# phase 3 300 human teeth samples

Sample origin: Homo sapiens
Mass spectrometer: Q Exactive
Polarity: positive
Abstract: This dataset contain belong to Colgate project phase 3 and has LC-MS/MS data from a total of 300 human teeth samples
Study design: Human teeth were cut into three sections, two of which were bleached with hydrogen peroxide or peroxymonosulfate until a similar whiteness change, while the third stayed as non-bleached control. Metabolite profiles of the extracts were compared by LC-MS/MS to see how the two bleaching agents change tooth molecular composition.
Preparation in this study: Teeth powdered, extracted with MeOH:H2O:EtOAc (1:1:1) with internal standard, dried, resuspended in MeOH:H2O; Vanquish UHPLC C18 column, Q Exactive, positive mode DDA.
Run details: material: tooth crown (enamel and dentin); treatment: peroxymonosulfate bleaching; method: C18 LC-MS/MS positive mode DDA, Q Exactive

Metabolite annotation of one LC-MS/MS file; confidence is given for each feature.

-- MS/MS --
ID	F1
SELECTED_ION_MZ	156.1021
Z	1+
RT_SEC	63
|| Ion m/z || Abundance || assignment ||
|| 58.0657 || 74 || C3H8N+ (C5H6O2 lost) ||
|| 67.0547 || 111 || C5H7+ (C3H7NO2 lost) ||
|| 69.0703 || 103 || C5H9+ (C3H5NO2 lost) ||
|| 70.0655 || 159 || C4H8N+ (C4H6O2 lost) ||
|| 71.0498 || 78 || C4H7O+ (C4H7NO lost) ||
|| 79.0546 || 302 || C6H7+ (C2H7NO2 lost) ||
|| 81.0338 || 184 || C5H5O+ (C3H9NO lost) ||
|| 81.0700 || 93 || C6H9+ (C2H5NO2 lost) ||
|| 93.0701 || 181 || C7H9+ (CH5NO2 lost) ||
|| 94.0655 || 109 || C6H8N+ (C2H6O2 lost) ||
|| 95.0491 || 83 || C6H7O+ (C2H7NO lost) ||
|| 95.0730 || 168 ||  ||
|| 95.0857 || 470 || C7H11+ (CH3NO2 lost) ||
|| 96.0444 || 97 || C5H6NO+ (C3H8O lost) ||
|| 96.0809 || 920 || C6H10N+ (C2H4O2 lost) ||
|| 97.0651 || 628 || C6H9O+ (C2H5NO lost) ||
|| 98.0602 || 182 || C5H8NO+ (C3H6O lost) ||
|| 99.0442 || 274 || C5H7O2+ (C3H7N lost) ||
|| 108.0812 || 93 || C7H10N+ (CH4O2 lost) ||
|| 109.1011 || 121 ||  ||
|| 110.0604 || 106 || C6H8NO+ (C2H6O lost) ||
|| 110.0968 || 118 || C7H12N+ (CH2O2 lost) ||
|| 111.0806 || 197 || C7H11O+ (CH3NO lost) ||
|| 112.0759 || 80 || C6H10NO+ (C2H4O lost) ||
|| 113.1072 || 107 ||  ||
|| 114.0917 || 235 || C6H12NO+ (C2H2O lost) ||
|| 120.0809 || 102 || C8H10N+ (2 H2O lost) ||
|| 123.0685 || 80 ||  ||
|| 124.0762 || 105 || C7H10NO+ (CH4O lost) ||
|| 126.9549 || 83 ||  ||
|| 137.0963 || 73 ||  ||
|| 138.0550 || 91 ||  ||
|| 138.0919 || 480 || C8H12NO+ (H2O lost) ||
|| 139.0755 || 92 || C8H11O2+ (NH3 lost) ||
|| 139.0988 || 81 ||  ||
|| 156.1023 || 999 || C8H14NO2+ precursor ||
-> Composition C8H14NO2+; not identified further. Confidence 1.00.

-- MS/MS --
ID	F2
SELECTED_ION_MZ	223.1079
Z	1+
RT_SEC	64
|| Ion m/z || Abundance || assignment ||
|| 101.0600 || 39 ||  ||
|| 120.0811 || 999 || C8H10N+ phenylalanine immonium ||
|| 121.0846 || 31 ||  ||
|| 166.0865 || 603 || C9H12NO2+ from *NC(Cc1ccccc1)C(=O)O ||
|| 167.0898 || 31 ||  ||
|| 177.1026 || 181 || C10H13N2O+ (CH2O2 lost) ||
-> [M+H]+ of Glycyl-L-phenylalanine (C11H14N2O3); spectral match. NCC(=O)NC(Cc1ccccc1)C(=O)O

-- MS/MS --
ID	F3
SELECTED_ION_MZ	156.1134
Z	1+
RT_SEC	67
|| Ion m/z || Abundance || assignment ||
|| 70.0653 || 48 || C4H8N+ (C3H6N2O lost) ||
|| 72.0813 || 36 ||  ||
|| 86.0966 || 999 || C5H12N+ (C2H2N2O lost) ||
|| 95.0855 || 81 ||  ||
|| 97.0650 || 129 || C6H9O+ (CH5N3 lost) ||
|| 98.0602 || 102 || C5H8NO+ (C2H6N2 lost) ||
|| 99.0442 || 72 ||  ||
|| 109.1015 || 37 ||  ||
|| 111.0804 || 34 ||  ||
|| 114.0921 || 38 ||  ||
|| 124.0764 || 58 ||  ||
|| 128.1188 || 199 || C6H14N3+ (CO lost) ||
|| 138.0915 || 108 ||  ||
|| 138.9651 || 35 ||  ||
|| 139.0752 || 39 ||  ||
|| 156.1134 || 871 || C7H14N3O+ precursor ||
-> C7H14N3O+; most likely C7H13N3O as [M+H]+. No structure assigned. Confidence 0.96.
Possible structures for C7H13N3O [M+H]+ (probability): 2-amino-4,4-diethyl-1H-imidazol-5-one, CCC1(CC)N=C(N)NC1=O, p=0.18; 2-amino-4-butyl-1,4-dihydroimidazol-5-one, CCCCC1N=C(N)NC1=O, p=0.14; 2-amino-4-(2-methylpropyl)-1,4-dihydroimidazol-5-one, CC(C)CC1N=C(N)NC1=O, p=0.10; none of these, p=0.58
